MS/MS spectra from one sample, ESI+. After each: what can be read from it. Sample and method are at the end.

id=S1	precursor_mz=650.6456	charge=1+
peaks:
56.0503 [0.04][C3H6N+] 59.0614 [0.07]
67.0551 [0.02] 69.0707 [0.01]
79.0548 [0.01] 81.0704 [0.02]
82.0658 [0.12][C5H8N+] 83.0863 [0.02]
88.1128 [0.02] 91.9303 [0.01]
95.0859 [0.02] 96.0815 [0.01]
121.1016 [0.02] 252.2688 [0.09][C17H34N+]
253.2727 [0.01] 264.2686 [1.00][C18H34N+]
265.2722 [0.15] 282.2784 [0.11]
614.6217 [0.04] 632.6345 [0.26][C42H82NO2+ (H2O lost)]
633.6398 [0.08]
Cer 18:1;O2/24:0, C42H83NO3, [M+H]+; ceramide by its class-specific fragments. Elutes at 713 s.

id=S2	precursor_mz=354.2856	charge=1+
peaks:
55.0551 [0.01] 57.0708 [0.02]
59.0500 [0.21][C3H7O+] 83.0864 [0.01]
87.0448 [0.11][C4H7O2+] 89.0604 [0.03]
101.0968 [0.03] 103.0760 [1.00][C5H11O2+]
104.0793 [0.03] 107.0707 [0.01]
119.0707 [0.04] 163.1331 [0.03]
175.1331 [0.06][C9H19O3+ (C8H21NO3 lost)] 354.2852 [0.02][C17H40NO6+ (precursor)]
Ion C17H40NO6+, likely [M+NH4]+ of C17H36O6; structure open. Likely class: Organooxygen compounds. Elutes at 716 s.
Chance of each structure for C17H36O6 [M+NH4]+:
CCCCOCCOCCOCOCCOCCOCCCC, p=0.42
not listed, p=0.58

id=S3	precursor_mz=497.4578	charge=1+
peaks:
55.0550 [0.03] 56.9124 [0.02]
57.0708 [0.90][C4H9+] 69.0706 [0.03]
71.0864 [1.00][C5H11+] 73.0294 [0.02]
83.0499 [0.10][C5H7O+] 83.0859 [0.02]
85.1019 [0.76][C6H13+] 88.1127 [0.02]
89.0609 [0.02] 90.9772 [0.02]
97.1021 [0.02] 99.1176 [0.13][C7H15+]
101.0603 [0.37][C5H9O2+] 111.0445 [0.47][C6H7O2+]
111.1174 [0.02] 112.0483 [0.02]
113.1332 [0.04] 126.9190 [0.02]
129.0550 [0.50][C6H9O3+] 147.0654 [0.35][C6H11O4+]
169.1955 [0.02] 221.9686 [0.02]
248.8567 [0.02] 297.2433 [0.21][C18H33O3+]
311.2572 [0.15] 330.8517 [0.02]
497.4573 [0.03][C31H61O4+ (precursor)]
Ion formula C31H61O4+; adduct and structure open. Likely class: Fatty Acyls. Elutes at 718 s.

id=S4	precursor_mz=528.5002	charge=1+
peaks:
53.0030 [0.02] 55.0551 [0.04][C4H7+]
57.0708 [0.70][C4H9+] 58.0742 [0.02]
59.0613 [0.45] 71.0864 [1.00][C5H11+]
72.0897 [0.03] 83.0500 [0.08][C5H7O+]
85.1019 [0.58][C6H13+] 88.1129 [0.20]
91.9297 [0.02] 99.1177 [0.11][C7H15+]
101.0603 [0.37][C5H9O2+] 111.0447 [0.37][C6H7O2+]
112.0477 [0.03] 113.1331 [0.08][C8H17+]
127.1485 [0.03] 129.0551 [0.47][C6H9O3+]
147.0653 [0.32][C6H11O4+] 154.8364 [0.02]
283.2651 [0.03] 311.2579 [0.48]
312.2611 [0.08] 314.9103 [0.02]
329.2687 [0.19][C19H37O4+ (C13H29N lost)] 362.8738 [0.02]
511.4724 [0.25][C32H63O4+ (NH3 lost)] 512.4746 [0.04]
Ion formula C32H66NO4+; adduct and structure open. Likely class: Fatty Acyls. Elutes at 720 s.

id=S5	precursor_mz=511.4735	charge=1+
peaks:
55.0551 [0.07][C4H7+] 57.0708 [0.65][C4H9+]
58.0742 [0.01] 59.0501 [0.01]
59.0614 [0.02] 69.0711 [0.02]
71.0864 [1.00][C5H11+] 72.0897 [0.02]
73.0293 [0.02] 83.0498 [0.03]
83.0863 [0.03] 85.1019 [0.67][C6H13+]
86.1049 [0.01] 88.1129 [0.01]
89.0605 [0.02] 91.9536 [0.01]
97.1021 [0.01] 99.1175 [0.07][C7H15+]
101.0603 [0.37][C5H9O2+] 111.0446 [0.34][C6H7O2+]
111.1173 [0.03] 113.1331 [0.08][C8H17+]
127.1483 [0.02] 129.0549 [0.44][C6H9O3+]
143.8822 [0.01] 147.0655 [0.26][C6H11O4+]
183.2116 [0.02] 209.2622 [0.01]
236.0221 [0.01] 311.2582 [0.26][C19H35O3+]
312.2594 [0.02] 329.2687 [0.07][C19H37O4+ (C13H26 lost)]
Ion formula C32H63O4+; adduct and structure open. Likely class: Fatty Acyls. Elutes at 722 s.

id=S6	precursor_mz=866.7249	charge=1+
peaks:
67.0551 [0.68][C5H7+] 69.0707 [0.31][C5H9+]
79.0551 [0.43][C6H7+] 81.0707 [1.00][C6H9+]
83.0863 [0.20][C6H11+] 91.0549 [0.24][C7H7+]
93.0706 [0.56][C7H9+] 95.0862 [0.77][C7H11+]
97.1019 [0.12][C7H13+] 105.0706 [0.20][C8H9+]
107.0861 [0.32][C8H11+] 109.1018 [0.33][C8H13+]
119.0860 [0.17][C9H11+] 121.1016 [0.36][C9H13+]
123.1173 [0.18][C9H15+] 131.0858 [0.12][C10H11+]
133.1016 [0.17][C10H13+] 135.1172 [0.26][C10H15+]
145.1023 [0.08][C11H13+] 147.1173 [0.17][C11H15+]
149.1331 [0.14][C11H17+] 159.1171 [0.15][C12H15+]
161.1331 [0.10][C12H17+] 173.1337 [0.08][C13H17+]
261.2224 [0.16][C18H29O+] 367.3357 [0.17][C27H43+]
399.3629 [0.18][C28H47O+] 403.3142 [0.09]
569.4584 [0.34][C37H61O4+] 570.4620 [0.09]
571.4736 [0.75][C37H63O4+] 572.4768 [0.17]
595.4747 [0.22][C39H63O4+] 597.4886 [0.29][C39H65O4+]
599.5033 [0.11][C39H67O4+] 849.6995 [0.17][C55H93O6+ (NH3 lost)]
[M+NH4]+ of TG 52:7, C55H92O6 (rule-based lipid annotation). Elutes at 722 s.

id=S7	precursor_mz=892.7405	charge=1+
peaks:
67.0551 [0.69][C5H7+] 69.0707 [0.19][C5H9+]
79.0550 [0.55][C6H7+] 81.0707 [0.82][C6H9+]
83.0863 [0.14][C6H11+] 91.0549 [0.31][C7H7+]
93.0706 [0.66][C7H9+] 95.0862 [0.76][C7H11+]
97.1019 [0.08][C7H13+] 105.0705 [0.22][C8H9+]
107.0861 [0.37][C8H11+] 109.1018 [0.31][C8H13+]
117.0704 [0.08][C9H9+] 119.0860 [0.19][C9H11+]
121.1017 [0.40][C9H13+] 123.1173 [0.12][C9H15+]
131.0859 [0.15][C10H11+] 133.1016 [0.19][C10H13+]
135.1172 [0.25][C10H15+] 145.1015 [0.11][C11H13+]
147.1171 [0.14][C11H15+] 149.1328 [0.13][C11H17+]
159.1171 [0.10][C12H15+] 161.1329 [0.09][C12H17+]
163.1483 [0.07][C12H19+] 173.1323 [0.07][C13H17+]
175.1483 [0.07][C13H19+] 261.2218 [0.22][C18H29O+]
263.2374 [0.07][C18H31O+] 317.2478 [0.06][C21H33O2+]
595.4733 [0.49][C39H63O4+] 596.4771 [0.15]
597.4888 [1.00][C39H65O4+] 598.4921 [0.28]
875.7130 [0.14][C57H95O6+ (NH3 lost)] 876.7142 [0.07]
Level 3: TG 54:8 | C57H94O6 | [M+NH4]+. Elutes at 724 s.

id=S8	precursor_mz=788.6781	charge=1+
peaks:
57.0708 [0.40][C4H9+] 59.0614 [0.10]
67.0552 [0.39][C5H7+] 69.0709 [0.15][C5H9+]
71.0864 [0.39][C5H11+] 79.0551 [0.24][C6H7+]
81.0707 [0.47][C6H9+] 83.0864 [0.16][C6H11+]
85.1020 [0.22][C6H13+] 91.0549 [0.47][C7H7+]
93.0706 [0.23][C7H9+] 95.0863 [0.50][C7H11+]
97.1019 [0.10][C7H13+] 105.0705 [0.32][C8H9+]
107.0864 [0.12][C8H11+] 109.1019 [0.19][C8H13+]
117.0702 [0.14][C9H9+] 119.0860 [0.31][C9H11+]
121.1017 [0.15][C9H13+] 131.0860 [0.17][C10H11+]
133.1016 [0.21][C10H13+] 145.1017 [0.10][C11H13+]
147.1169 [0.11][C11H15+] 155.1429 [0.09][C10H19O+]
171.1174 [0.09][C13H15+] 184.0737 [0.34]
203.1799 [0.31][C15H23+] 229.1801 [0.11][C13H25O3+]
269.2269 [0.24][C20H29+] 287.2371 [0.32][C20H31O+]
313.2739 [0.11][C19H37O3+] 467.4106 [1.00][C29H55O4+]
468.4135 [0.18] 515.4111 [0.18][C33H55O4+]
575.5061 [0.10][C37H67O4+] 599.5060 [0.15][C39H67O4+ (C10H23NO2 lost)]
[M+NH4]+ of TG 46:4, C49H86O6 (rule-based lipid annotation). Elutes at 724 s.

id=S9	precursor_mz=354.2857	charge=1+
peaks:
57.0708 [0.02] 59.0500 [0.20][C3H7O+]
83.0865 [0.01] 87.0448 [0.11][C4H7O2+]
89.0604 [0.02] 101.0966 [0.03]
103.0759 [1.00][C5H11O2+] 104.0793 [0.03]
107.0708 [0.01] 119.0707 [0.03]
163.1331 [0.03] 175.1331 [0.06][C9H19O3+ (C8H21NO3 lost)]
354.2852 [0.02][C17H40NO6+ (precursor)]
Ion C17H40NO6+, likely [M+NH4]+ of C17H36O6; structure open. Likely class: Organooxygen compounds. Elutes at 725 s.
Chance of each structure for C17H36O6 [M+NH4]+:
CCCCOCCOCCOCOCCOCCOCCCC, p=0.42
not listed, p=0.58

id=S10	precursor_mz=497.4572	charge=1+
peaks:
55.0552 [0.04][C4H7+] 57.0708 [0.86][C4H9+]
58.0741 [0.02] 59.0500 [0.02]
59.0612 [0.03] 71.0864 [1.00][C5H11+]
72.0898 [0.02] 73.0294 [0.02]
83.0498 [0.07][C5H7O+] 85.1020 [0.73][C6H13+]
86.1049 [0.02] 87.0446 [0.02]
89.0605 [0.02] 97.1021 [0.03]
99.1175 [0.11][C7H15+] 101.0604 [0.43][C5H9O2+]
111.0446 [0.48][C6H7O2+] 113.1330 [0.08][C8H17+]
129.0550 [0.52][C6H9O3+] 136.0604 [0.02]
147.0654 [0.39][C6H11O4+] 297.2432 [0.19][C18H33O3+]
311.2579 [0.15][C19H35O3+ (C12H26O lost)] 374.9765 [0.02]
446.4101 [0.02]
Ion formula C31H61O4+; adduct and structure open. Likely class: Fatty Acyls. Elutes at 730 s.

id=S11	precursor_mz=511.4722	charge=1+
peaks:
55.0552 [0.09][C4H7+] 57.0708 [0.82][C4H9+]
58.0742 [0.02] 59.0613 [0.03]
59.9916 [0.01] 71.0864 [1.00][C5H11+]
72.0897 [0.02] 83.0501 [0.08][C5H7O+]
83.0866 [0.02] 83.9867 [0.01]
85.1019 [0.68][C6H13+] 86.1058 [0.02]
89.0608 [0.02] 97.1019 [0.02]
99.1179 [0.10][C7H15+] 101.0603 [0.47][C5H9O2+]
111.0446 [0.38][C6H7O2+] 113.1332 [0.04]
127.1486 [0.03] 129.0549 [0.43][C6H9O3+]
147.0654 [0.33][C6H11O4+] 256.2639 [0.02]
300.2455 [0.01] 311.2580 [0.29][C19H35O3+]
312.2641 [0.06] 329.2696 [0.07][C19H37O4+ (C13H26 lost)]
331.8518 [0.02] 366.2740 [0.02]
Ion formula C32H63O4+; adduct and structure open. Likely class: Fatty Acyls. Elutes at 732 s.

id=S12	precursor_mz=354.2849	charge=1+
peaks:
57.0708 [0.02] 59.0500 [0.20][C3H7O+]
83.0863 [0.01] 87.0448 [0.11][C4H7O2+]
89.0604 [0.03] 101.0967 [0.03]
103.0760 [1.00][C5H11O2+] 104.0793 [0.03]
107.0709 [0.01] 119.0707 [0.03]
163.1328 [0.03] 175.1331 [0.06][C9H19O3+ (C8H21NO3 lost)]
354.2855 [0.02][C17H40NO6+ (precursor)]
Ion C17H40NO6+, likely [M+NH4]+ of C17H36O6; structure open. Likely class: Organooxygen compounds. Elutes at 734 s.
Chance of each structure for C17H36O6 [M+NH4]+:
CCCCOCCOCCOCOCCOCCOCCCC, p=0.42
not listed, p=0.58

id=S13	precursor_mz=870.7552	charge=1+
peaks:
67.0551 [0.88][C5H7+] 68.0584 [0.12]
69.0707 [0.39][C5H9+] 79.0550 [0.41][C6H7+]
81.0706 [1.00][C6H9+] 82.0739 [0.16]
83.0862 [0.25][C6H11+] 88.1128 [0.40]
91.0549 [0.20][C7H7+] 93.0705 [0.49][C7H9+]
94.0736 [0.11] 95.0862 [0.76][C7H11+]
96.0895 [0.12] 97.1017 [0.16][C7H13+]
105.0705 [0.13][C8H9+] 107.0861 [0.27][C8H11+]
109.1017 [0.33][C8H13+] 119.0860 [0.13][C9H11+]
121.1016 [0.36][C9H13+] 122.1049 [0.10]
123.1171 [0.17][C9H15+] 133.1015 [0.12][C10H13+]
135.1171 [0.24][C10H15+] 147.1171 [0.11][C11H15+]
149.1331 [0.10][C11H17+] 261.2216 [0.11][C18H29O+]
571.4727 [0.25][C37H63O4+] 572.4764 [0.56]
573.4832 [0.41] 574.4918 [0.42]
575.4958 [0.19] 597.4871 [0.15]
598.4918 [0.42] 599.4961 [0.19]
600.5027 [0.09][C38H66NO4+] 852.7142 [0.10]
Ion formula C55H100NO6+; adduct and structure open. Likely class: Glycerolipids. Elutes at 735 s.

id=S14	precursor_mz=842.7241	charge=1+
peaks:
59.0613 [0.34] 67.0551 [0.82][C5H7+]
69.0707 [0.35][C5H9+] 71.0864 [0.31][C5H11+]
79.0550 [0.42][C6H7+] 81.0707 [0.96][C6H9+]
83.0861 [0.25][C6H11+] 85.1019 [0.13][C6H13+]
91.0548 [0.17][C7H7+] 93.0706 [0.59][C7H9+]
95.0862 [1.00][C7H11+] 97.1017 [0.16][C7H13+]
105.0705 [0.15][C8H9+] 107.0861 [0.32][C8H11+]
109.1017 [0.45][C8H13+] 119.0858 [0.15][C9H11+]
121.1015 [0.40][C9H13+] 123.1170 [0.19][C9H15+]
133.1016 [0.17][C10H13+] 135.1171 [0.28][C10H15+]
137.1330 [0.09][C10H17+] 147.1174 [0.09][C11H15+]
149.1331 [0.13][C11H17+] 163.1483 [0.09][C12H19+]
211.2063 [0.08][C14H27O+] 261.2221 [0.22][C18H29O+]
545.4567 [0.89][C35H61O4+] 546.4576 [0.18]
547.4734 [0.84][C35H63O4+] 548.4769 [0.22]
571.4726 [0.29][C37H63O4+] 572.4781 [0.09]
573.4902 [0.17][C37H65O4+] 597.4891 [0.71][C39H65O4+]
598.4942 [0.17] 825.6974 [0.17][C53H93O6+ (NH3 lost)]
Level 3: TG 50:5 | C53H92O6 | [M+NH4]+. Elutes at 735 s.

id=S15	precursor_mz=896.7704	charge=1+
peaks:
67.0551 [0.87][C5H7+] 69.0707 [0.18][C5H9+]
71.0612 [0.06] 74.0974 [0.16]
79.0550 [0.40][C6H7+] 80.0585 [0.06]
81.0707 [1.00][C6H9+] 82.0740 [0.19]
83.0863 [0.21][C6H11+] 88.1129 [0.12]
91.0551 [0.30][C7H7+] 93.0704 [0.50][C7H9+]
95.0862 [0.88][C7H11+] 96.0896 [0.11]
105.0705 [0.20][C8H9+] 107.0861 [0.26][C8H11+]
109.1018 [0.41][C8H13+] 117.0706 [0.12][C9H9+]
119.0862 [0.15][C9H11+] 121.1016 [0.32][C9H13+]
123.1177 [0.14][C9H15+] 131.0862 [0.06][C10H11+]
133.1019 [0.14][C10H13+] 135.1174 [0.14][C10H15+]
149.1331 [0.06][C11H17+] 161.1329 [0.06][C12H17+]
261.2215 [0.11][C18H29O+] 263.2386 [0.07][C18H31O+]
597.4839 [0.29] 598.4924 [0.81]
599.5002 [0.53] 600.5077 [0.37]
601.5121 [0.08] 878.7309 [0.08]
879.7355 [0.12] 896.7595 [0.06]
Ion formula C57H102NO6+; adduct and structure open. Likely class: Glycerolipids. Elutes at 736 s.

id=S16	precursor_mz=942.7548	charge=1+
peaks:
67.0551 [0.73][C5H7+] 69.0707 [0.20][C5H9+]
71.0863 [0.25][C5H11+] 79.0550 [0.73][C6H7+]
81.0706 [0.72][C6H9+] 83.0862 [0.19][C6H11+]
85.1020 [0.18][C6H13+] 88.1128 [0.34]
91.0549 [1.00][C7H7+] 93.0705 [0.58][C7H9+]
95.0862 [0.78][C7H11+] 105.0705 [0.51][C8H9+]
107.0861 [0.30][C8H11+] 109.1017 [0.29][C8H13+]
117.0703 [0.52][C9H9+] 119.0859 [0.41][C9H11+]
121.1016 [0.26][C9H13+] 129.0702 [0.26][C10H9+]
131.0859 [0.59][C10H11+] 133.1015 [0.23][C10H13+]
141.0701 [0.13][C11H9+] 143.0860 [0.17][C11H11+]
145.1014 [0.34][C11H13+] 147.1170 [0.16][C11H15+]
157.1015 [0.18][C12H13+] 159.1172 [0.23][C12H15+]
171.1171 [0.15][C13H15+] 173.1328 [0.15][C13H17+]
201.1640 [0.30][C15H21+] 313.2744 [0.42][C19H37O3+]
597.4885 [0.74][C39H65O4+] 598.4930 [0.19]
623.5045 [0.82][C41H67O4+] 624.5063 [0.20]
669.4919 [0.19][C45H65O4+] 907.7382 [0.16]
Ion formula C61H100NO6+; adduct and structure open. Likely class: Glycerolipids. Elutes at 736 s.

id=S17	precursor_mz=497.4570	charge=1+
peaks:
55.0551 [0.06][C4H7+] 57.0708 [0.86][C4H9+]
59.0614 [0.02] 69.0707 [0.02]
71.0864 [1.00][C5H11+] 73.0291 [0.03]
83.0499 [0.10][C5H7O+] 85.1019 [0.69][C6H13+]
86.1055 [0.02] 89.0606 [0.02]
90.9771 [0.02] 91.9358 [0.08]
97.1017 [0.02] 99.1175 [0.11][C7H15+]
101.0603 [0.47][C5H9O2+] 107.0183 [0.01]
111.0446 [0.49][C6H7O2+] 111.1171 [0.04]
113.1328 [0.06][C8H17+] 127.1491 [0.02]
129.0045 [0.01] 129.0551 [0.50][C6H9O3+]
133.0862 [0.02] 147.0653 [0.36][C6H11O4+]
297.2429 [0.16][C18H33O3+] 298.2458 [0.02]
305.0176 [0.02] 311.2593 [0.15][C19H35O3+ (C12H26O lost)]
315.2540 [0.03] 329.2687 [0.03]
Ion formula C31H61O4+; adduct and structure open. Likely class: Fatty Acyls. Elutes at 740 s.

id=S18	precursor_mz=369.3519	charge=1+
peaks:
57.0707 [0.06][C4H9+] 59.0613 [0.05]
67.0551 [0.09][C5H7+] 69.0708 [0.14][C5H9+]
71.0864 [0.07][C5H11+] 79.0550 [0.04][C6H7+]
81.0707 [0.29][C6H9+] 83.0863 [0.12][C6H11+]
88.1128 [0.07] 93.0707 [0.11][C7H9+]
95.0862 [0.31][C7H11+] 97.1019 [0.08][C7H13+]
105.0704 [0.12][C8H9+] 107.0862 [0.14][C8H11+]
109.1018 [0.29][C8H13+] 111.1175 [0.06][C8H15+]
119.0861 [0.12][C9H11+] 121.1017 [0.09][C9H13+]
123.1172 [0.10][C9H15+] 133.1016 [0.13][C10H13+]
135.1172 [0.27][C10H15+] 137.1330 [0.05][C10H17+]
147.1171 [0.40][C11H15+] 149.1328 [0.13][C11H17+]
161.1328 [0.36][C12H17+] 163.1485 [0.05][C12H19+]
175.1481 [0.13][C13H19+ (C14H26 lost)] 189.1633 [0.07]
203.1796 [0.06][C15H23+ (C12H22 lost)] 215.1798 [0.07][C16H23+ (C11H22 lost)]
219.2115 [0.05][C16H27+ (C11H18 lost)] 229.1953 [0.05][C17H25+ (C10H20 lost)]
233.2263 [0.04][C17H29+ (C10H16 lost)] 243.2110 [0.08][C18H27+ (C9H18 lost)]
257.2272 [0.05][C19H29+ (C8H16 lost)] 369.3524 [1.00][C27H45+ (precursor)]
Ion formula C27H45+; adduct and structure open. Likely class: Steroids and steroid derivatives. Elutes at 741 s.

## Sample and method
Sample origin: Homo sapiens
Extract: chloroform/methanol (2:1)
Material: plasma
Project: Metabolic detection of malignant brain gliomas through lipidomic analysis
Tags: Malignant brain gliomas, Lipidomics
